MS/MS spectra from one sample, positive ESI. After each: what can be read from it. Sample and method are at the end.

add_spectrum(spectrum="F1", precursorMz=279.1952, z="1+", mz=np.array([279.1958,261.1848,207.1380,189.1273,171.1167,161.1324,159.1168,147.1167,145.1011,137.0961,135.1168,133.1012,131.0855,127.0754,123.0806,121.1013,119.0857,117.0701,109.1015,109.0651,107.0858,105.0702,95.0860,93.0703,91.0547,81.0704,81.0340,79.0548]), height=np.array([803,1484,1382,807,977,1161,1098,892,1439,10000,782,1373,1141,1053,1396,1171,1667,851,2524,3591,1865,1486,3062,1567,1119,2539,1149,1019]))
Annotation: Fragment formulas: 137.0961 C9H13O+, 109.0651 C7H9O+. Ion formula C17H27O3+; adduct and structure open. RT 8.7 min.

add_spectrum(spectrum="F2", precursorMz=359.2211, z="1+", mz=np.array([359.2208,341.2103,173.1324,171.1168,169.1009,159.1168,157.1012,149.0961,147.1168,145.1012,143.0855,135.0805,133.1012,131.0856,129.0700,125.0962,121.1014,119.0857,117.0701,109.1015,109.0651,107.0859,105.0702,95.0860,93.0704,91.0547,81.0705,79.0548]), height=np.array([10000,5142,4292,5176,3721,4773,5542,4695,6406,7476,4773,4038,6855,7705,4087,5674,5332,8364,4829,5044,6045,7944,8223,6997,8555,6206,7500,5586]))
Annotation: Assigned ions: 119.0857 C9H11+, 107.0859 C8H11+, 105.0702 C8H9+, 95.0860 C7H11+, 93.0704 C7H9+, 81.0705 C6H9+. Ion formula C22H31O4+; adduct and structure open. RT 8.7 min.

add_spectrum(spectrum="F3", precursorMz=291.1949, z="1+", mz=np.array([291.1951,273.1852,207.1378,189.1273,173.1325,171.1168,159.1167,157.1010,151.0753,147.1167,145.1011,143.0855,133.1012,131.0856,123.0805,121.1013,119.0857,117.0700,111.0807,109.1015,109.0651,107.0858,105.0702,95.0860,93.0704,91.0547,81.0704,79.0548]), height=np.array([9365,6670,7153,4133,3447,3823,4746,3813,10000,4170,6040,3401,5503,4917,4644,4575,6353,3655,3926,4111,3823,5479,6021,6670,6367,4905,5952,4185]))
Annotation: Fragment formulas: 273.1852 C18H25O2+, 207.1378 C13H19O2+, 151.0753 C9H11O2+, 119.0857 C9H11+, 95.0860 C7H11+, 93.0704 C7H9+. Ion formula C18H27O3+; adduct and structure open. RT 8.7 min.

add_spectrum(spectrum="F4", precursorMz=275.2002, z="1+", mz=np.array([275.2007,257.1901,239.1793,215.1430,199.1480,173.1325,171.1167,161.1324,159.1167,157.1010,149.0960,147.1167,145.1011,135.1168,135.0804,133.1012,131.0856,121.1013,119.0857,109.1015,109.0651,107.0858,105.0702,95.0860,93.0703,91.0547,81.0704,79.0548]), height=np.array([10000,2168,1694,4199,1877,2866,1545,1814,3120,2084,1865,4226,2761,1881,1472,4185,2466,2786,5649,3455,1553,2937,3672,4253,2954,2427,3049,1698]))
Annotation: Assigned ions: 119.0857 C9H11+, 95.0860 C7H11+. Ion formula C18H27O2+; adduct and structure open. Likely class: Fatty Acyls. RT 8.6 min.

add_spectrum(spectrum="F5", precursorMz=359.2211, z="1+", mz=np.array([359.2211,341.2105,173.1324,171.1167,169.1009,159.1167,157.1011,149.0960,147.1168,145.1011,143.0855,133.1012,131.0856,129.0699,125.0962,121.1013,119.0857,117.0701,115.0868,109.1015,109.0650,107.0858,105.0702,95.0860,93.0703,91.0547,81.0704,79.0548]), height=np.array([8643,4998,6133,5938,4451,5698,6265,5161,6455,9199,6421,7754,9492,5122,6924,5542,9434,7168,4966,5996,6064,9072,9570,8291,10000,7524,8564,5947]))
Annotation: Fragment formulas: 105.0702 C8H9+, 93.0703 C7H9+. C22H31O4+; most likely C22H30O4 as [M+H]+. No structure assigned. RT 8.6 min.
Chance of each structure for C22H30O4 [M+H]+: Canrenoic acid, CC12CCC(=O)C=C1C=CC1C2CCC2(C)C1CCC2(O)CCC(=O)O 24%; 13-epi-13-J4-NeuroP, CCC1C(=O)C=CC1C=CC(O)CC=CCC=CCC=CCCC(=O)O 4%; other 72%

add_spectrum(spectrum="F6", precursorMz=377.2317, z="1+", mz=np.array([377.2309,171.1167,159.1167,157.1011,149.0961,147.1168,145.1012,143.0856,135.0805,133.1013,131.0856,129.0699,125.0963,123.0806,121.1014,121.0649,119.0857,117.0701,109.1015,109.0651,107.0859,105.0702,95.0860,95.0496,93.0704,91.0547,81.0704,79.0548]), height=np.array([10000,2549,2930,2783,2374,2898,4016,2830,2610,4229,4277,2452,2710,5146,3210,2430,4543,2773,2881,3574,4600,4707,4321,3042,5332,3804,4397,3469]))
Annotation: Fragment formulas: 105.0702 C8H9+, 93.0704 C7H9+. C22H33O5+; most likely C22H32O5 as [M+H]+. No structure assigned. RT 8.7 min.

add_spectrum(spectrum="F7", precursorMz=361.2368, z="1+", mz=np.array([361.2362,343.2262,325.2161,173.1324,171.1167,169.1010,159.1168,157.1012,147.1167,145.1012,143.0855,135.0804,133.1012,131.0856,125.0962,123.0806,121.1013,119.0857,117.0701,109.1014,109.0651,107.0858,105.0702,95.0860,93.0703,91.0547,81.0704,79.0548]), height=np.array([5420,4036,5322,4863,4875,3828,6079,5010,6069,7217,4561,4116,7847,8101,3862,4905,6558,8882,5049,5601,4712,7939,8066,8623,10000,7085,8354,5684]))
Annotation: Main product ions: 119.0857 C9H11+, 93.0703 C7H9+. Level 3: related to the [M+H]+ ion of 7-ethenyl-1,4a,7-trimethyl-6-oxo-2,3,4,8,8a,9,10,10a-octahydrophenanthrene-1-carboxylic acid, C=CC1(C)CC2CCC3C(C)(C(=O)O)CCCC3(C)C2=CC1=O, with +C2H4O (+44.0262 Da). 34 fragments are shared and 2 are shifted. So [M+H]+ of C22H32O4. The scaffold is a hypothesis. RT 8.7 min.

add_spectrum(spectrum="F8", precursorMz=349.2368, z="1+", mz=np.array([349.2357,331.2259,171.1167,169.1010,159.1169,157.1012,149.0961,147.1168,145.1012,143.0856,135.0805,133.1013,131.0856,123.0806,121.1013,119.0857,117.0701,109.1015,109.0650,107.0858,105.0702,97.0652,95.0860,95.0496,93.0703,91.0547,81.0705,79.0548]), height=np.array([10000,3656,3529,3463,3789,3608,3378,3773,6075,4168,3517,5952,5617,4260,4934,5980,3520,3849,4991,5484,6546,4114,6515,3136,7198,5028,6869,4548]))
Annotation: Assigned ions: 105.0702 C8H9+, 93.0703 C7H9+, 81.0705 C6H9+. Ion formula C21H33O4+; adduct and structure open. RT 8.7 min.

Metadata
Source given for the study: environmental samples
Instrument: Q Exactive
Run details: extract: PPL solid-phase extraction; setting: sea foam; material: seawater dissolved organic matter
Study: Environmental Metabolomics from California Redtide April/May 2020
